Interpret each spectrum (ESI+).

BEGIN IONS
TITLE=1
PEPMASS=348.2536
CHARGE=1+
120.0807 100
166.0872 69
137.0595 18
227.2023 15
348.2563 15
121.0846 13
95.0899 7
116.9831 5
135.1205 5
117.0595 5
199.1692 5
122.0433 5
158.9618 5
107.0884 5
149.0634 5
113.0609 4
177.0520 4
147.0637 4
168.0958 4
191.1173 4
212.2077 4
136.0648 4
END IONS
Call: The ion is C21H34NO3+. Elutes at 5.0 min.
Peaks:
  348.2563: C21H34NO3+ (precursor)
  227.2023: C14H27O2+ (loss of C7H7NO)
  199.1692: C12H23O2+ (loss of C9H11NO)
  166.0872: C9H12NO2+ (loss of C12H22O)
  137.0595: C8H9O2+
  120.0807: C8H10N+
  113.0609: C6H9O2+

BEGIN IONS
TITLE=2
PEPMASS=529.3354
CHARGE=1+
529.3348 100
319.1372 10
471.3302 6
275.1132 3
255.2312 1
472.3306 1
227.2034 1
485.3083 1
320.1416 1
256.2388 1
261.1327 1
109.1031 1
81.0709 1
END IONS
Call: C26H50NaO9+; most likely C26H50O9 as [M+Na]+. No structure assigned. Elutes at 5.4 min.
Peaks:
  529.3348: C26H50NaO9+ (precursor)
  485.3083: C24H46NaO8+ (loss of C2H4O)
  471.3302: C24H48NaO7+ (loss of C2H2O2)
  319.1372: C12H24NaO8+
  261.1327: C10H22NaO6+
  81.0709: C6H9+
Ranked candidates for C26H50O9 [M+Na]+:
  CCCCCCCCCCCCCC(=O)OCCOCCOCCOCCOCCOCC(=O)O (in silico): 21%
  none of these: 79%

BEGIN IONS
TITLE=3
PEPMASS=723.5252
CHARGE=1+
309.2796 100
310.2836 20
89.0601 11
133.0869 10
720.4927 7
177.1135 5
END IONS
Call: C38H75O12+; most likely C38H74O12 as [M+H]+. No structure assigned. Elutes at 6.0 min.
Peaks:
  309.2796: C20H37O2+
  177.1135: C8H17O4+
  133.0869: C6H13O3+
  89.0601: C4H9O2+
Ranked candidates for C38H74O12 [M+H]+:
  CCCCCCCCC=CCCCCCCCC(=O)OCCOCCOCCOCCOCCOCCOCCOCCOCCOCCO (in silico): 19%
  none of these: 81%

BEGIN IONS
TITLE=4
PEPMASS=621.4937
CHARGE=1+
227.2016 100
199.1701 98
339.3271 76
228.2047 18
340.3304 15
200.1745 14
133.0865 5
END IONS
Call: C34H69O9+; most likely C34H68O9 as [M+H]+. No structure assigned. Elutes at 7.4 min.
Peaks:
  339.3271: C22H43O2+
  227.2016: C14H27O2+
  199.1701: C12H23O2+
Ranked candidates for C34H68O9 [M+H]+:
  CCCCCCCCCCCCCCCCCCCC(=O)OCCOCCOCCOCCOCCOCCOCCO (in silico): 19%
  none of these: 81%

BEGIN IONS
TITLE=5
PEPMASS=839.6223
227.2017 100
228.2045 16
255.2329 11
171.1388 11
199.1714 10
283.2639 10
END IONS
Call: Not annotated. Elutes at 7.6 min.

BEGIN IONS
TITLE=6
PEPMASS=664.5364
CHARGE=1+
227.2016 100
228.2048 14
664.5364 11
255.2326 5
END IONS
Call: C36H74NO9+; most likely C36H70O9 as [M+NH4]+. No structure assigned. Elutes at 7.9 min.
Peaks:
  664.5364: C36H74NO9+ (precursor)
  255.2326: C16H31O2+
  227.2016: C14H27O2+
Ranked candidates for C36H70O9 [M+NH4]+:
  CCCCCCCCCCCC(=O)OCCOCCOCCOCCOCCOCCOC(=O)CCCCCCCCCCC: 30%
  none of these: 70%

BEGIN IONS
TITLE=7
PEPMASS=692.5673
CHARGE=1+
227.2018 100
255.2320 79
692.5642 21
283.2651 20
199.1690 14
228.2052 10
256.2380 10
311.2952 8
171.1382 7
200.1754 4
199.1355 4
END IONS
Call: C38H78NO9+; most likely C38H74O9 as [M+NH4]+. No structure assigned. Elutes at 8.4 min.
Peaks:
  692.5642: C38H78NO9+ (precursor)
  311.2952: C20H39O2+
  283.2651: C18H35O2+
  255.2320: C16H31O2+
  227.2018: C14H27O2+
  199.1690: C12H23O2+
  171.1382: C10H19O2+
Ranked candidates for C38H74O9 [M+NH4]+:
  CCCCCCCCCCCCCC(=O)OCCOCCOCCOCCOCCOCCOC(=O)CCCCCCCCCCC (in silico): 22%
  none of these: 78%

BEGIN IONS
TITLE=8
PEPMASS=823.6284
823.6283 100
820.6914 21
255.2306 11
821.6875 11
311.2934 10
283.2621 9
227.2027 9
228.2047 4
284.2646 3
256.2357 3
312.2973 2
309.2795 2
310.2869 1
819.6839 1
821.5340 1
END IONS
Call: No annotation. Elutes at 9.2 min.

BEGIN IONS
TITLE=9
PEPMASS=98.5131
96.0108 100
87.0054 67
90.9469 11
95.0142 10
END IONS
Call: No confident match or formula. Elutes at 11.2 min.

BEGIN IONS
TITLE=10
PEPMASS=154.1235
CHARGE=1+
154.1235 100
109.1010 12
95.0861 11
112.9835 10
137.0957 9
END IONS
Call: The ion is C9H16NO+. Elutes at 11.7 min.
Peaks:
  154.1235: C9H16NO+ (precursor)
  109.1010: C8H13+ (loss of CH3NO)
  95.0861: C7H11+ (loss of C2H5NO)

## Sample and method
Organism or sample type: Homo sapiens
Acquired on: maXis
Preparation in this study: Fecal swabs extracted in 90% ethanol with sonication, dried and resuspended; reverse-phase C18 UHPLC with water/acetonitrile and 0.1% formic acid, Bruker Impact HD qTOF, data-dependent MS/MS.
Study design: Human fecal swab extracts from a citizen-science cohort were profiled by untargeted LC-MS/MS to explore the stool metabolome. Samples were chosen to contrast antibiotic use history and the number of different plants eaten per week. Swab and solvent blanks were run alongside the samples.
Extract: 90% ethanol
Material: feces (swab extract)
Title: AMG 500 09202016
